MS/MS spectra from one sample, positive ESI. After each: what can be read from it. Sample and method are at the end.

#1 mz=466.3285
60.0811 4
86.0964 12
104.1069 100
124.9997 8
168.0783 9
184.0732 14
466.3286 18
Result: Lipid LPC O-15:1 (C23H48NO6P, [M+H]+); chains and positions are not fixed. Confidence 0.94. RT = 245 s.
Fragment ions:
60.0811 C3H10N+
86.0964 C5H12N+
104.1069 C5H14NO+
124.9997 C2H6O4P+
168.0783 C5H15NO3P+
184.0732 C5H15NO4P+
466.3286 C23H49NO6P+ (precursor)

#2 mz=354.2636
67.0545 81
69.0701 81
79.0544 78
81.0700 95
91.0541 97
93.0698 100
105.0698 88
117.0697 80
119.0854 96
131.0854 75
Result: Ion C20H36NO4+, likely [M+NH4]+ of C20H32O4; structure open. Confidence 0.93. RT = 250 s.
Fragment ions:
67.0545 C5H7+
69.0701 C5H9+
79.0544 C6H7+
81.0700 C6H9+
91.0541 C7H7+
93.0698 C7H9+
105.0698 C8H9+
117.0697 C9H9+
119.0854 C9H11+
131.0854 C10H11+

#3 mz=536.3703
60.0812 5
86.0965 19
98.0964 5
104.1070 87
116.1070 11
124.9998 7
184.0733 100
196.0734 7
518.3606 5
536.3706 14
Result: Lipid: LPC 19:1 (C27H54NO7P, [M+H]+). RT = 284 s.
Fragment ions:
60.0812 C3H10N+
86.0965 C5H12N+
98.0964 C6H12N+
104.1070 C5H14NO+
116.1070 C6H14NO+
124.9998 C2H6O4P+
184.0733 C5H15NO4P+
196.0734 C6H15NO4P+
518.3606 C27H53NO6P+ (H2O lost)
536.3706 C27H55NO7P+ (precursor)

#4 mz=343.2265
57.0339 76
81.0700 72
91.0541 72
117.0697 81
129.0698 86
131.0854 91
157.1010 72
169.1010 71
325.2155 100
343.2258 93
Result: Ion formula C22H31O3+; adduct and structure open. Confidence 1.00. RT = 234 s.
Fragment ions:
57.0339 C3H5O+
81.0700 C6H9+
91.0541 C7H7+
117.0697 C9H9+
129.0698 C10H9+
131.0854 C10H11+
157.1010 C12H13+
169.1010 C13H13+
325.2155 C22H29O2+ (H2O lost)
343.2258 C22H31O3+ (precursor)

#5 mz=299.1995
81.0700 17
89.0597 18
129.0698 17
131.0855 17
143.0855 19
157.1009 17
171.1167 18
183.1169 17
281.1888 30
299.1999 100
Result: Ion formula C20H27O2+; adduct and structure open. Confidence 1.00. RT = 267 s.
Fragment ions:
81.0700 C6H9+
129.0698 C10H9+
131.0855 C10H11+
143.0855 C11H11+
157.1009 C12H13+
171.1167 C13H15+
183.1169 C14H15+
281.1888 C20H25O+ (H2O lost)
299.1999 C20H27O2+ (precursor)

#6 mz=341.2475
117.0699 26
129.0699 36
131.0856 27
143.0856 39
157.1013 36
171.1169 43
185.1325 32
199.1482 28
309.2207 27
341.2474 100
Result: Ion formula C23H33O2+; adduct and structure open. Confidence 1.00. RT = 288 s.
Fragment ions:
117.0699 C9H9+
129.0699 C10H9+
131.0856 C10H11+
143.0856 C11H11+
157.1013 C12H13+
171.1169 C13H15+
185.1325 C14H17+
199.1482 C15H19+
309.2207 C22H29O+ (CH4O lost)
341.2474 C23H33O2+ (precursor)

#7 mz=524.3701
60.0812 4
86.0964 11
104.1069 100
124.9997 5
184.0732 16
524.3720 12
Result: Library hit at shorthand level: LPC 18:0 | C26H54NO7P | [M+H]+. Compound class: lysophosphatidylcholine. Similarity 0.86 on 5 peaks. RT = 235 s.
Fragment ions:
86.0964 C5H12N+
104.1069 C5H14NO+
124.9997 C2H6O4P+
184.0732 C5H15NO4P+
524.3720 C26H55NO7P+ (precursor)

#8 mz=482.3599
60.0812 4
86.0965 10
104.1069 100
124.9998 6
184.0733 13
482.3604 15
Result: LPC O-16:0, C24H52NO6P, [M+H]+ (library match). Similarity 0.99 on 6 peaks. RT = 269 s.
Fragment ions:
60.0812 C3H10N+
86.0965 C5H12N+
104.1069 C5H14NO+
124.9998 C2H6O4P+
184.0733 C5H15NO4P+
482.3604 C24H53NO6P+ (precursor)

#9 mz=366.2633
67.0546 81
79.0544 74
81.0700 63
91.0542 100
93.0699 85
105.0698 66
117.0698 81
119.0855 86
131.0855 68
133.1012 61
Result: Ion C21H36NO4+, likely [M+NH4]+ of C21H32O4; structure open. Confidence 0.98. RT = 268 s.
Fragment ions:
67.0546 C5H7+
79.0544 C6H7+
81.0700 C6H9+
91.0542 C7H7+
93.0699 C7H9+
105.0698 C8H9+
117.0698 C9H9+
119.0855 C9H11+
131.0855 C10H11+
133.1012 C10H13+

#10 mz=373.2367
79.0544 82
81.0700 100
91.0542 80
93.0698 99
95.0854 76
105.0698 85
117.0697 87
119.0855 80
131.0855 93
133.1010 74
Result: Ion formula C23H33O4+; adduct and structure open. Confidence 1.00. RT = 231 s.
Fragment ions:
79.0544 C6H7+
81.0700 C6H9+
91.0542 C7H7+
93.0698 C7H9+
95.0854 C7H11+
105.0698 C8H9+
117.0697 C9H9+
119.0855 C9H11+
131.0855 C10H11+
133.1010 C10H13+

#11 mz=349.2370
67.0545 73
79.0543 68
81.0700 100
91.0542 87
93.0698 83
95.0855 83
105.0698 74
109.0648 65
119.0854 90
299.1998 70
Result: Ion formula C21H33O4+; adduct and structure open. Confidence 1.00. RT = 237 s.
Fragment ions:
67.0545 C5H7+
79.0543 C6H7+
81.0700 C6H9+
91.0542 C7H7+
93.0698 C7H9+
95.0855 C7H11+
105.0698 C8H9+
109.0648 C7H9O+
119.0854 C9H11+
299.1998 C20H27O2+ (CH6O2 lost)

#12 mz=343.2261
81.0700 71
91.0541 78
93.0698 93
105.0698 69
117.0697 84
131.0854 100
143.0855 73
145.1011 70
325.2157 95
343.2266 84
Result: Ion formula C22H31O3+; adduct and structure open. Confidence 1.00. RT = 245 s.
Fragment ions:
81.0700 C6H9+
91.0541 C7H7+
93.0698 C7H9+
105.0698 C8H9+
117.0697 C9H9+
131.0854 C10H11+
143.0855 C11H11+
145.1011 C11H13+
325.2157 C22H29O2+ (H2O lost)
343.2266 C22H31O3+ (precursor)

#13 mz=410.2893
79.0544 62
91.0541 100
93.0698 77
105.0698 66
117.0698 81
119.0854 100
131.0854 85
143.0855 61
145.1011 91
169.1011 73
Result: Ion formula C23H40NO5+; adduct and structure open. Confidence 1.00. RT = 226 s.
Fragment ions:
79.0544 C6H7+
91.0541 C7H7+
93.0698 C7H9+
105.0698 C8H9+
117.0698 C9H9+
119.0854 C9H11+
131.0854 C10H11+
143.0855 C11H11+
145.1011 C11H13+
169.1011 C13H13+

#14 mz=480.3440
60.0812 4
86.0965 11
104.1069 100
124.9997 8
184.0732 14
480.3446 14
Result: Ion formula C24H51NO6P+; adduct and structure open. Confidence 1.00. RT = 255 s.
Fragment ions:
60.0812 C3H10N+
86.0965 C5H12N+
104.1069 C5H14NO+
124.9997 C2H6O4P+
184.0732 C5H15NO4P+
480.3446 C24H51NO6P+ (precursor)

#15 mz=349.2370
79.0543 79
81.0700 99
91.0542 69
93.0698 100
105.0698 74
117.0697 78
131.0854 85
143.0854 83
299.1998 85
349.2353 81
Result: Ion formula C21H33O4+; adduct and structure open. Confidence 1.00. RT = 260 s.
Fragment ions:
79.0543 C6H7+
81.0700 C6H9+
91.0542 C7H7+
93.0698 C7H9+
105.0698 C8H9+
117.0697 C9H9+
131.0854 C10H11+
143.0854 C11H11+
299.1998 C20H27O2+ (CH6O2 lost)
349.2353 C21H33O4+ (precursor)

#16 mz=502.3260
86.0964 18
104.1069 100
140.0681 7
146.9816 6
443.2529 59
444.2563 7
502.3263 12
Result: Ion formula C24H50NNaO6P+; adduct and structure open. Likely class: Glycerophospholipids. Confidence 1.00. RT = 256 s.
Fragment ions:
86.0964 C5H12N+
104.1069 C5H14NO+
140.0681 C5H11NNaO2+
146.9816 C2H5NaO4P+
443.2529 C21H41NaO6P+ (C3H9N lost)
502.3263 C24H50NNaO6P+ (precursor)

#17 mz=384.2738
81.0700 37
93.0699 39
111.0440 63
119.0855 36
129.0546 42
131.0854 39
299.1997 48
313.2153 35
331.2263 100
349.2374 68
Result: Ion C21H38NO5+, likely [M+NH4]+ of C21H34O5; structure open. Confidence 0.99. RT = 232 s.
Chance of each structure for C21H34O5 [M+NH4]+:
CCCCCC(O)C=CC1C(O)CC2OC(=CCCCC(=O)OC)CC21, p=0.21
Prostaglandin E2 methyl ester, CCCCCC(O)C=CC1C(O)CC(=O)C1CC=CCCCC(=O)OC, p=0.03
not listed, p=0.76
Fragment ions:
81.0700 C6H9+
93.0699 C7H9+
111.0440 C6H7O2+
119.0855 C9H11+
129.0546 C6H9O3+
131.0854 C10H11+
299.1997 C20H27O2+ (CH11NO3 lost)
313.2153 C21H29O2+ (H9NO3 lost)
331.2263 C21H31O3+ (2 H2O + NH3 lost)
349.2374 C21H33O4+ (H2O + NH3 lost)

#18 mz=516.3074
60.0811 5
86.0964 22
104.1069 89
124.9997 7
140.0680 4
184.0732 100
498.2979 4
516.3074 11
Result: lysophosphatidylcholine; LPC 18:4; C26H46NO7P; [M+H]+. RT = 227 s.
Fragment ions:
60.0811 C3H10N+
86.0964 C5H12N+
104.1069 C5H14NO+
124.9997 C2H6O4P+
184.0732 C5H15NO4P+
498.2979 C26H45NO6P+ (H2O lost)
516.3074 C26H47NO7P+ (precursor)

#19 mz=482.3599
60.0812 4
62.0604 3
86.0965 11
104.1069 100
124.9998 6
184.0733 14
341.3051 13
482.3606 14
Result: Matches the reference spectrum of LPC O-16:0: C24H52NO6P, ion [M+H]+. RT = 285 s.
Fragment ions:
60.0812 C3H10N+
86.0965 C5H12N+
104.1069 C5H14NO+
124.9998 C2H6O4P+
184.0733 C5H15NO4P+
482.3606 C24H53NO6P+ (precursor)

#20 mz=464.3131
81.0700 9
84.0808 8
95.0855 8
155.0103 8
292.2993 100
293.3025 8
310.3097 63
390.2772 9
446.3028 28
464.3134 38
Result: Ion formula C23H47NO6P+; adduct and structure open. Likely class: Glycerophospholipids. Confidence 1.00. RT = 269 s.
Fragment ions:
81.0700 C6H9+
84.0808 C5H10N+
95.0855 C7H11+
155.0103 C3H8O5P+
292.2993 C20H38N+
310.3097 C20H40NO+
390.2772 C20H41NO4P+ (C3H6O2 lost)
446.3028 C23H45NO5P+ (H2O lost)
464.3134 C23H47NO6P+ (precursor)

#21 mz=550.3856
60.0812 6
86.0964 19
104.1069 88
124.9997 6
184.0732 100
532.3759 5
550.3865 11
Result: [M+H]+ of LPC 20:1, C28H56NO7P (rule-based lipid annotation). RT = 290 s.
Fragment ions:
60.0812 C3H10N+
86.0964 C5H12N+
104.1069 C5H14NO+
124.9997 C2H6O4P+
184.0732 C5H15NO4P+
532.3759 C28H55NO6P+ (H2O lost)
550.3865 C28H57NO7P+ (precursor)

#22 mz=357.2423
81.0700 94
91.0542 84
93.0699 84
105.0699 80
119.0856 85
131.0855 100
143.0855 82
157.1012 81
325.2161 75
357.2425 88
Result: Ion formula C23H33O3+; adduct and structure open. Confidence 1.00. RT = 273 s.
Fragment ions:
81.0700 C6H9+
91.0542 C7H7+
93.0699 C7H9+
105.0699 C8H9+
119.0856 C9H11+
131.0855 C10H11+
143.0855 C11H11+
157.1012 C12H13+
325.2161 C22H29O2+ (CH4O lost)
357.2425 C23H33O3+ (precursor)

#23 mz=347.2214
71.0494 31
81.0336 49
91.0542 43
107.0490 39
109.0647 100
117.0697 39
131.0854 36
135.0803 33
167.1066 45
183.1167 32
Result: Ion formula C21H31O4+; adduct and structure open. Confidence 1.00. RT = 226 s.
Fragment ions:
71.0494 C4H7O+
81.0336 C5H5O+
91.0542 C7H7+
107.0490 C7H7O+
109.0647 C7H9O+
117.0697 C9H9+
131.0854 C10H11+
135.0803 C9H11O+
167.1066 C10H15O2+
183.1167 C14H15+

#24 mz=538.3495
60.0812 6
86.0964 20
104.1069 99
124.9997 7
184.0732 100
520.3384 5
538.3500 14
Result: Lipid LPC 18:1;O (C26H52NO8P, [M+H]+); chains and positions are not fixed. Confidence 0.91. RT = 230 s.
Fragment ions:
60.0812 C3H10N+
86.0964 C5H12N+
104.1069 C5H14NO+
124.9997 C2H6O4P+
184.0732 C5H15NO4P+
520.3384 C26H51NO7P+ (H2O lost)
538.3500 C26H53NO8P+ (precursor)

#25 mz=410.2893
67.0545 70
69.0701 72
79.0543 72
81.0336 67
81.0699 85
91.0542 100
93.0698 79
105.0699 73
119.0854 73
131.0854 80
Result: Ion C23H40NO5+, likely [M+NH4]+ of C23H36O5; structure open. Confidence 0.93. RT = 262 s.
Fragment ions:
67.0545 C5H7+
69.0701 C5H9+
79.0543 C6H7+
81.0336 C5H5O+
81.0699 C6H9+
91.0542 C7H7+
93.0698 C7H9+
105.0699 C8H9+
119.0854 C9H11+
131.0854 C10H11+

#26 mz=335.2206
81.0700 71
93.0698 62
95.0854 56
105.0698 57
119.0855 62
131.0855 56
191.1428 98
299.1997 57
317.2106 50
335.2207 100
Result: Ion C20H31O4+, likely [M+H]+ of C20H30O4; structure open. Confidence 0.79. RT = 225 s.
Fragment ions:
81.0700 C6H9+
93.0698 C7H9+
95.0854 C7H11+
105.0698 C8H9+
119.0855 C9H11+
131.0855 C10H11+
191.1428 C13H19O+
299.1997 C20H27O2+ (2 H2O lost)
317.2106 C20H29O3+ (H2O lost)
335.2207 C20H31O4+ (precursor)

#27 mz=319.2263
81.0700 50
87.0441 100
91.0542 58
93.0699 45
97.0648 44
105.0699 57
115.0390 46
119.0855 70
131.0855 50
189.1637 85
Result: Ion formula C20H31O3+; adduct and structure open. Confidence 0.99. RT = 286 s.
Fragment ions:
81.0700 C6H9+
87.0441 C4H7O2+
91.0542 C7H7+
93.0699 C7H9+
97.0648 C6H9O+
105.0699 C8H9+
115.0390 C5H7O3+
119.0855 C9H11+
131.0855 C10H11+
189.1637 C14H21+

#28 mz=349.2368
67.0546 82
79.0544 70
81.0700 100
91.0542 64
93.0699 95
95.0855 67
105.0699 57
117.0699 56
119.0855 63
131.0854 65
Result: Ion formula C21H33O4+; adduct and structure open. Confidence 1.00. RT = 270 s.
Fragment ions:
67.0546 C5H7+
79.0544 C6H7+
81.0700 C6H9+
91.0542 C7H7+
93.0699 C7H9+
95.0855 C7H11+
105.0699 C8H9+
117.0699 C9H9+
119.0855 C9H11+
131.0854 C10H11+

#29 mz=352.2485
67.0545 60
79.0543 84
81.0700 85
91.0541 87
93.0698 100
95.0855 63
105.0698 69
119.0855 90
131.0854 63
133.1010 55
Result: Ion C20H34NO4+, likely [M+NH4]+ of C20H30O4; structure open. Confidence 0.98. RT = 239 s.
Fragment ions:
67.0545 C5H7+
79.0543 C6H7+
81.0700 C6H9+
91.0541 C7H7+
93.0698 C7H9+
95.0855 C7H11+
105.0698 C8H9+
119.0855 C9H11+
131.0854 C10H11+
133.1010 C10H13+

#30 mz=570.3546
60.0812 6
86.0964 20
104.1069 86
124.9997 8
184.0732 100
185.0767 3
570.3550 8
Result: lysophosphatidylcholine; LPC 22:5; C30H52NO7P; [M+H]+. RT = 262 s.
Fragment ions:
60.0812 C3H10N+
86.0964 C5H12N+
104.1069 C5H14NO+
124.9997 C2H6O4P+
184.0732 C5H15NO4P+
570.3550 C30H53NO7P+ (precursor)

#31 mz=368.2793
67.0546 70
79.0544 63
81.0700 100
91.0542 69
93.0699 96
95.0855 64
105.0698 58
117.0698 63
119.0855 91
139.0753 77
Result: Ion formula C21H38NO4+; adduct and structure open. Confidence 1.00. RT = 285 s.
Fragment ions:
67.0546 C5H7+
79.0544 C6H7+
81.0700 C6H9+
91.0542 C7H7+
93.0699 C7H9+
95.0855 C7H11+
105.0698 C8H9+
117.0698 C9H9+
119.0855 C9H11+
139.0753 C8H11O2+

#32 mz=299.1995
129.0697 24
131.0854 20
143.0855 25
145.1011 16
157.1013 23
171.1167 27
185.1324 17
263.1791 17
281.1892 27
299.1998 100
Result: Ion formula C20H27O2+; adduct and structure open. Confidence 1.00. RT = 231 s.
Fragment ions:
129.0697 C10H9+
131.0854 C10H11+
143.0855 C11H11+
145.1011 C11H13+
157.1013 C12H13+
171.1167 C13H15+
185.1324 C14H17+
263.1791 C20H23+ (2 H2O lost)
281.1892 C20H25O+ (H2O lost)
299.1998 C20H27O2+ (precursor)

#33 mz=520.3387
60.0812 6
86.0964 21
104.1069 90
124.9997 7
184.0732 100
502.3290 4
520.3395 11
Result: Lipid: LPC 18:2 (C26H50NO7P, [M+H]+). RT = 251 s.
Fragment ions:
60.0812 C3H10N+
86.0964 C5H12N+
104.1069 C5H14NO+
124.9997 C2H6O4P+
184.0732 C5H15NO4P+
502.3290 C26H49NO6P+ (H2O lost)
520.3395 C26H51NO7P+ (precursor)

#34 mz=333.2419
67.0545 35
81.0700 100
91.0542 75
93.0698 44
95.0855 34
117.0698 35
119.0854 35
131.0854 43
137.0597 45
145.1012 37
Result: Ion formula C21H33O3+; adduct and structure open. Confidence 1.00. RT = 289 s.
Fragment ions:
67.0545 C5H7+
81.0700 C6H9+
91.0542 C7H7+
93.0698 C7H9+
95.0855 C7H11+
117.0698 C9H9+
119.0854 C9H11+
131.0854 C10H11+
137.0597 C8H9O2+
145.1012 C11H13+

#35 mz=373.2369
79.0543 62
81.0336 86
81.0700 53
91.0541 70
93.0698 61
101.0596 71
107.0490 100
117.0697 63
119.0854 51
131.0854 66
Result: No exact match. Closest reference: 5-[2-(furan-3-yl)ethyl]-8-hydroxy-5,6,8a-trimethyl-3,4,4a,6,7,8-hexahydronaphthalene-1-carboxylic acid, CC1CC(O)C2(C)C(C(=O)O)=CCCC2C1(C)CCc1ccoc1 ([M+H-H2O]+ 315.1955), shifted by +58.0419 (+C3H6O). 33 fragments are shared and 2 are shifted. Ion formula C23H33O4+. The formula is firmer than the structure. RT = 259 s.
Fragment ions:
79.0543 C6H7+
81.0336 C5H5O+
81.0700 C6H9+
91.0541 C7H7+
93.0698 C7H9+
101.0596 C5H9O2+
107.0490 C7H7O+
117.0697 C9H9+
119.0854 C9H11+
131.0854 C10H11+

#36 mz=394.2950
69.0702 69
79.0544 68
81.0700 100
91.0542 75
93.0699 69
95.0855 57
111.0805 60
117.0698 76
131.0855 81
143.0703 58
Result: Level 3: related to the [M+H-H2O]+ ion of Prostaglandin E2 Ethanolamide, CCCCCC(O)C=CC1C(O)CC(=O)C1CC=CCCCC(=O)NCCO, with +CH4 (+16.0313 Da). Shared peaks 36, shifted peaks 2. Ion formula C23H40NO4+. The scaffold is a hypothesis. RT = 284 s.
Fragment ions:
69.0702 C5H9+
79.0544 C6H7+
81.0700 C6H9+
91.0542 C7H7+
93.0699 C7H9+
95.0855 C7H11+
111.0805 C7H11O+
117.0698 C9H9+
131.0855 C10H11+

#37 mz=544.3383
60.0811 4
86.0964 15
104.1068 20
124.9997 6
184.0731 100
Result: lysophosphatidylcholine; LPC 20:4; C28H50NO7P; [M+H]+. RT = 245 s.
Fragment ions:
86.0964 C5H12N+
104.1068 C5H14NO+
124.9997 C2H6O4P+
184.0731 C5H15NO4P+

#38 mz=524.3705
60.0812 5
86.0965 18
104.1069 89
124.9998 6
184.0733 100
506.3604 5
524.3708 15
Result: LPC 18:0, C26H54NO7P, [M+H]+; lysophosphatidylcholine by its class-specific fragments. RT = 284 s.
Fragment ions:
60.0812 C3H10N+
86.0965 C5H12N+
104.1069 C5H14NO+
124.9998 C2H6O4P+
184.0733 C5H15NO4P+
506.3604 C26H53NO6P+ (H2O lost)
524.3708 C26H55NO7P+ (precursor)

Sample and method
Source given for the study: environmental samples
Mass spectrometer: Q Exactive
Preparation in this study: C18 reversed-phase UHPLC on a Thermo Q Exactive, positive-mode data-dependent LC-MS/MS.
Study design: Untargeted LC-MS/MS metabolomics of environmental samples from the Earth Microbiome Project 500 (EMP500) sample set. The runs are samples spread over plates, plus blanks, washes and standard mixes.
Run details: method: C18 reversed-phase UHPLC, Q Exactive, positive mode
Title: EMP 500 Metabolomics
